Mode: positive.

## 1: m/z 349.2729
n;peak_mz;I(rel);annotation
1;349.272;100;precursor
2;331.262;5;C22H35O2+ (loss of H2O)
3;293.211;10;C18H29O3+ (loss of C4H8)
4;218.772;2;
5;193.159;2;C13H21O+
6;179.143;47;C12H19O+
7;137.096;4;C9H13O+
8;135.116;3;C10H15+
9;135.080;7;C9H11O+
10;133.101;4;C10H13+
11;123.080;42;C8H11O+
12;121.101;3;C9H13+
13;119.085;3;C9H11+
14;109.101;3;C8H13+
15;109.064;10;C7H9O+
16;107.085;6;C8H11+
17;105.069;2;C8H9+
18;95.085;4;C7H11+
19;93.070;6;C7H9+
20;91.054;2;C7H7+
21;83.085;3;C6H11+
22;81.070;10;C6H9+
23;79.054;2;C6H7+
24;71.049;2;C4H7O+
25;69.070;6;C5H9+
26;67.054;4;C5H7+
27;57.070;5;C4H9+
28;55.054;4;C4H7+
Identity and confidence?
Composition C22H37O3+; not identified further. Class: Fatty Acyls. tR 7.8 min.

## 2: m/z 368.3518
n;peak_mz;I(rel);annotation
1;368.351;63;precursor
2;350.341;22;C23H44NO+ (loss of H2O)
3;350.303;3;
4;327.077;10;
5;156.138;2;
6;152.061;2;
7;109.101;3;
8;107.085;3;
9;97.101;4;
10;95.085;9;C7H11+
11;93.070;2;
12;91.054;3;
13;88.112;100;C5H14N+
14;83.085;8;C6H11+
15;81.070;7;C6H9+
16;79.054;2;
17;71.085;27;C5H11+
18;69.070;15;C5H9+
19;67.054;7;C5H7+
20;57.070;5;C4H9+
21;55.054;14;C4H7+
Which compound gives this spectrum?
Ion C23H46NO2+, likely [M+H]+ of C23H45NO2; structure open. tR 7.8 min.

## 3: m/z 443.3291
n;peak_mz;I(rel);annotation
1;425.318;20;C24H45N2O2S+ (loss of H2O)
2;308.257;4;C19H34NO2+
3;280.263;8;C18H34NO+
4;165.091;10;C10H13O2+
5;136.079;6;C5H14NOS+
6;118.068;5;C5H12NS+
7;95.085;2;
8;90.037;3;
9;81.070;3;
10;70.065;100;C4H8N+
Identity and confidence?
Formula only (level 4): C24H46N2O3S, [M+H]+. tR 7.9 min.

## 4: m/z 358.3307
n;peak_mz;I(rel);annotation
1;293.066;5;
2;277.180;7;
3;267.268;20;C18H35O+ (loss of C3H9NO2)
4;249.257;10;C18H33+
5;151.148;8;C11H19+
6;137.132;22;C10H17+
7;137.059;5;
8;125.132;6;C9H17+
9;123.117;27;C9H15+
10;111.117;27;C8H15+
11;109.101;60;C8H13+
12;107.883;5;
13;97.101;67;C7H13+
14;95.085;93;C7H11+
15;85.101;5;C6H13+
16;83.085;59;C6H11+
17;81.070;75;C6H9+
18;79.054;9;C6H7+
19;75.044;100;C3H7O2+
20;71.085;9;C5H11+
21;69.070;34;C5H9+
22;67.054;51;C5H7+
23;57.070;17;C4H9+
24;57.034;84;C3H5O+
25;55.054;34;C4H7+
Annotation?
Ion C21H44NO3+, likely [M+NH4]+ of C21H40O3; structure open. tR 8.1 min.

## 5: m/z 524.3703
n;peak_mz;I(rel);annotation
1;524.369;38;precursor
2;506.359;7;C26H53NO6P+ (loss of H2O)
3;184.073;94;C5H15NO4P+
4;125.000;28;C2H6O4P+
5;104.107;100;C5H14NO+
6;98.984;4;
7;95.085;2;
8;86.096;54;C5H12N+
9;84.081;2;
10;81.070;2;
11;71.086;2;
12;71.073;6;
13;60.081;13;C3H10N+
14;57.070;3;
Which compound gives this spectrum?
lysophosphatidylcholine; LPC 18:0; C26H54NO7P; [M+H]+. Branching and the place of the chain on the backbone are not determined. tR 8.1 min.

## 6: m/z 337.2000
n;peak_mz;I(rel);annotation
1;189.112;11;C9H17O4+
2;171.101;26;C9H15O3+
3;153.091;23;C9H13O2+
4;149.096;100;C10H13O+
5;133.101;33;C10H13+
6;127.075;14;C7H11O2+
7;125.096;8;C8H13O+
8;111.080;36;C7H11O+
9;109.065;21;C7H9O+
10;107.085;7;C8H11+
11;99.080;6;C6H11O+
12;95.085;11;C7H11+
13;93.070;12;C7H9+
14;91.054;14;C7H7+
15;85.065;26;C5H9O+
16;85.028;12;C4H5O2+
17;83.085;6;C6H11+
18;83.049;10;C5H7O+
19;81.070;38;C6H9+
20;79.054;27;C6H7+
21;73.028;10;C3H5O2+
22;71.049;7;C4H7O+
23;69.070;12;C5H9+
24;69.033;13;C4H5O+
25;67.054;16;C5H7+
26;57.070;22;C4H9+
27;57.034;17;C3H5O+
28;55.054;24;C4H7+
Annotation?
Ion C19H29O5+, likely [M+H]+ of C19H28O5; structure open. tR 8.1 min.

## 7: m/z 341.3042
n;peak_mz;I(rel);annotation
1;341.303;53;precursor
2;267.267;42;C18H35O+ (loss of C3H6O2)
3;249.256;6;C18H33+ (loss of C3H8O3)
4;153.164;3;C11H21+
5;151.148;5;C11H19+
6;137.132;11;C10H17+
7;125.132;5;C9H17+
8;123.117;22;C9H15+
9;111.117;16;C8H15+
10;109.101;48;C8H13+
11;103.038;4;
12;99.080;7;C6H11O+
13;97.101;50;C7H13+
14;95.085;100;C7H11+
15;93.070;3;C7H9+
16;85.101;13;C6H13+
17;85.064;4;C5H9O+
18;83.085;46;C6H11+
19;81.070;90;C6H9+
20;79.054;6;C6H7+
21;75.044;24;
22;75.040;3;
23;71.085;28;C5H11+
24;69.070;41;C5H9+
25;67.054;56;C5H7+
26;57.070;39;C4H9+
27;57.034;32;C3H5O+
28;55.054;37;C4H7+
Which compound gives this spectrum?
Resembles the [M+H-H2O]+ spectrum of MG 18:1 (m/z 339.2894); the precursor differs by +H2. Ion formula C21H41O3+. Most simply two more hydrogens (a reduced form), position undetermined. Treat the relationship as a lead only. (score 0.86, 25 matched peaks). tR 8.1 min.

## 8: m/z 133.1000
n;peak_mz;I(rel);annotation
1;133.101;37;precursor
2;105.070;22;C8H9+ (loss of C2H4)
3;104.062;12;C8H8+•
4;91.054;100;C7H7+ (loss of C3H6)
What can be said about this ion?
Composition C10H13+; not identified further. tR 8.1 min.

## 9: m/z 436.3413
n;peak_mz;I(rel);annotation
1;185.132;18;C14H17+
2;173.132;24;C13H17+
3;171.117;30;C13H15+
4;169.101;17;C13H13+
5;159.116;20;C12H15+
6;157.101;22;C12H13+
7;145.101;32;C11H13+
8;143.085;30;C11H11+
9;141.070;14;C11H9+
10;135.117;16;C10H15+
11;133.101;33;C10H13+
12;131.085;62;C10H11+
13;129.069;41;C10H9+
14;121.101;29;C9H13+
15;119.085;49;C9H11+
16;117.070;57;C9H9+
17;109.101;21;C8H13+
18;107.085;31;C8H11+
19;105.070;60;C8H9+
20;95.085;45;C7H11+
21;93.070;73;C7H9+
22;91.054;100;C7H7+
23;81.070;70;C6H9+
24;79.054;63;C6H7+
25;69.070;14;C5H9+
26;67.054;76;C5H7+
27;57.034;44;C3H5O+
28;55.054;18;C4H7+
Annotation?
Composition C26H46NO4+; not identified further. tR 8.1 min.

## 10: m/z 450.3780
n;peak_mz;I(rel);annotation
1;432.271;10;
2;267.268;22;
3;249.258;42;
4;151.148;10;C11H19+
5;137.132;17;C10H17+
6;131.086;10;C10H11+
7;125.132;11;C9H17+
8;123.117;22;C9H15+
9;121.065;33;C8H9O+
10;111.117;35;C8H15+
11;110.081;34;
12;109.101;65;C8H13+
13;105.069;14;C8H9+
14;103.038;9;C4H7O3+
15;97.101;65;C7H13+
16;95.085;100;C7H11+
17;93.069;9;C7H9+
18;93.055;9;C3H9O3+
19;83.085;49;C6H11+
20;81.070;80;C6H9+
21;79.054;10;C6H7+
22;75.044;90;C3H7O2+
23;71.085;16;C5H11+
24;69.070;39;C5H9+
25;67.054;53;C5H7+
26;57.070;22;C4H9+
27;57.034;87;C3H5O+
28;55.054;27;C4H7+
Annotation?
Ion C24H52NO6+, likely [M+NH4]+ of C24H48O6; structure open. Class: Fatty Acyls. tR 8.1 min.

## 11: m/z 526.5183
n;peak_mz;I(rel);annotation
1;526.517;100;precursor
2;341.303;4;C21H41O3+
3;283.262;48;C18H35O2+
4;270.278;47;C17H36NO+
5;223.147;2;
6;184.073;5;
7;179.908;2;
8;155.010;3;
9;106.086;5;
10;104.107;3;
11;102.091;12;
12;98.984;5;
13;95.085;4;C7H11+
14;88.076;19;
15;88.039;3;
16;86.096;7;
17;85.101;5;C6H13+
18;84.080;5;
19;83.085;4;C6H11+
20;81.070;4;C6H9+
21;73.028;2;C3H5O2+
22;71.085;8;C5H11+
23;70.065;25;
24;69.070;3;C5H9+
25;67.054;4;C5H7+
26;58.065;2;
27;57.070;18;C4H9+
28;55.054;2;
What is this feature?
Composition C33H68NO3+; not identified further. tR 8.2 min.

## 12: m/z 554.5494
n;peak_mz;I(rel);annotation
1;554.549;100;precursor
2;435.391;2;
3;337.272;3;
4;313.272;2;C19H37O3+
5;311.294;27;C20H39O2+
6;298.309;20;C19H40NO+
7;283.263;16;C18H35O2+
8;270.278;28;C17H36NO+
9;259.280;2;
10;255.233;2;
11;187.188;2;
12;145.086;2;C7H13O3+
13;142.025;2;
14;102.091;11;
15;97.101;2;C7H13+
16;95.085;6;C7H11+
17;88.075;14;
18;86.096;3;
19;85.101;4;C6H13+
20;84.081;3;
21;81.081;2;
22;81.070;3;C6H9+
23;71.085;8;C5H11+
24;70.065;21;
25;69.070;5;C5H9+
26;67.054;2;C5H7+
27;57.070;14;C4H9+
28;55.054;2;C4H7+
What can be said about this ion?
Composition C35H72NO3+; not identified further. tR 8.4 min.

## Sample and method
Source: Mus musculus
MS platform: Q Exactive
Study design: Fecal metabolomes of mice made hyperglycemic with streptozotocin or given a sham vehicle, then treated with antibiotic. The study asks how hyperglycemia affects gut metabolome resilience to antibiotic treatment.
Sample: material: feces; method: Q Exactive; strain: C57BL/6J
Dataset: Hyperglycemic Gut Antibiotic Resilience
